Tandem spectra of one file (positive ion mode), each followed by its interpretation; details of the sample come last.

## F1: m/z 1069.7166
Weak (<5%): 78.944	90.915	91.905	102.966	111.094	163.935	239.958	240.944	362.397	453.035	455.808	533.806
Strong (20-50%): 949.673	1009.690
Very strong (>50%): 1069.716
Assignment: No annotation. RT 6.6 min.

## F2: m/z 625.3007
Weak (<5%): 165.091 [C10H13O2+]	195.224	294.077 [C17H12NO4+]	359.819	393.000	421.240 [C28H29N4+]	480.251	492.253 [C33H34NO3+]	493.263 [C33H35NO3+•]	505.263	521.454	533.257	537.252	550.263	593.278 [C35H37N4O5+]
Medium (5-20%): 465.229	479.245 [C30H31N4O2+]	551.265 [C33H35N4O4+]
Strong (20-50%): 552.273	565.282 [C34H37N4O4+]
Very strong (>50%): 625.303 [C36H41N4O6+ precursor]
Assignment: C36H41N4O6+; most likely C36H40N4O6 as [M+H]+. No structure assigned. RT 6.6 min.
Possible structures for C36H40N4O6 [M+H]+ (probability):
  8% COC(=O)CCC1=C(C)c2cc3[nH]c(cc3C)cc3[nH]c(cc4nc(cc1n2)C(CCC(=O)OC)=C4C)c(CCC(=O)OC)c3C
  3% COC(=O)CCC1=C(C)c2cc3[nH]c(cc4[nH]c(cc5nc(cc1n2)C(CCC(=O)OC)=C5C)c(=C(C)O)c4C)c(=C(C)O)c3C
  89% none of these

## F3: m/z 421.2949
Weak (<5%): 95.086	103.039
Medium (5-20%): 421.294 [C25H41O5+ precursor]
Strong (20-50%): 141.055 [C7H9O3+]
Very strong (>50%): 85.029 [C4H5O2+]
Assignment: The ion is C25H41O5+. Another ion of the same compound would help confirm this. RT 6.7 min.

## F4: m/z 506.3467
Medium (5-20%): 79.054 [C6H7+]	87.044 [C4H7O2+]	91.054 [C7H7+]	103.039 [C4H7O3+]	105.070 [C8H9+]	107.086 [C8H11+]	117.070 [C9H9+]	119.085 [C9H11+]	121.101 [C9H13+]	135.117 [C10H15+]	161.133 [C12H17+]	175.149 [C13H19+]	187.148 [C14H19+]	215.180 [C16H23+]	295.242 [C22H31+]	387.291 [C25H39O3+]
Strong (20-50%): 81.070 [C6H9+]	93.070 [C7H9+]	95.086 [C7H11+]	131.085 [C10H11+]	133.101 [C10H13+]	141.055 [C7H9O3+]	145.101 [C11H13+]	159.117 [C12H15+]	173.133 [C13H17+]	201.164 [C15H21+]	313.252 [C22H33O+]
Very strong (>50%): 85.029 [C4H5O2+]
Assignment: The ion is C29H48NO6+. RT 6.7 min.

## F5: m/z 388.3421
Weak (<5%): 97.101 [C7H13+]
Medium (5-20%): 83.086 [C6H11+]	106.050 [C3H8NO3+]	118.050 [C4H8NO3+]	388.340 [C22H46NO4+ precursor]
Very strong (>50%): 268.300 [C18H38N+]	356.316 [C21H42NO3+]
Assignment: The ion is C22H46NO4+. RT 6.8 min.

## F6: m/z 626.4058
Weak (<5%): 163.112	189.128	191.107 [C12H15O2+]	253.144
Medium (5-20%): 107.049 [C7H7O+]	133.065 [C9H9O+]	173.096 [C12H13O+]	309.206 [C18H29O4+]
Strong (20-50%): 285.149 [C18H21O3+]
Very strong (>50%): 135.081 [C9H11O+]	341.212 [C22H29O3+]
Assignment: C37H56NO7+; most likely C37H52O7 as [M+NH4]+. No structure assigned. RT 6.9 min.

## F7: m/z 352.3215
Medium (5-20%): 111.117 [C8H15+]	119.086 [C9H11+]	131.086 [C10H11+]	137.133 [C10H17+]	159.117 [C12H15+]	161.133 [C12H17+]	163.149 [C12H19+]	173.133 [C13H17+]	173.989	187.149 [C14H19+]
Strong (20-50%): 79.055 [C6H7+]	83.086 [C6H11+]	87.977	90.977	93.070 [C7H9+]	97.101 [C7H13+]	107.085 [C8H11+]	109.101 [C8H13+]	123.117 [C9H15+]	149.133 [C11H17+]	317.284 [C22H37O+]	335.294 [C22H39O2+]
Very strong (>50%): 81.070 [C6H9+]	95.086 [C7H11+]	121.101 [C9H13+]	135.117 [C10H15+]	289.289 [C21H37+]	299.274 [C22H35+]
Assignment: The ion is C22H42NO2+. RT 6.9 min.

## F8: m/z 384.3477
Medium (5-20%): 84.081 [C5H10N+]	85.065 [C5H9O+]	128.071 [C6H10NO2+]
Strong (20-50%): 384.348 [C23H46NO3+ precursor]
Very strong (>50%): 102.091 [C5H12NO+]	366.337 [C23H44NO2+]
Assignment: C23H46NO3+; most likely C23H45NO3 as [M+H]+. No structure assigned. RT 7.1 min.

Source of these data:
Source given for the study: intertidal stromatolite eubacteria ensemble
Mass spectrometer: Q Exactive
Preparation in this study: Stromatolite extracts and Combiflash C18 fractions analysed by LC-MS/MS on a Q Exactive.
Sample metadata: setting: intertidal pool
Study: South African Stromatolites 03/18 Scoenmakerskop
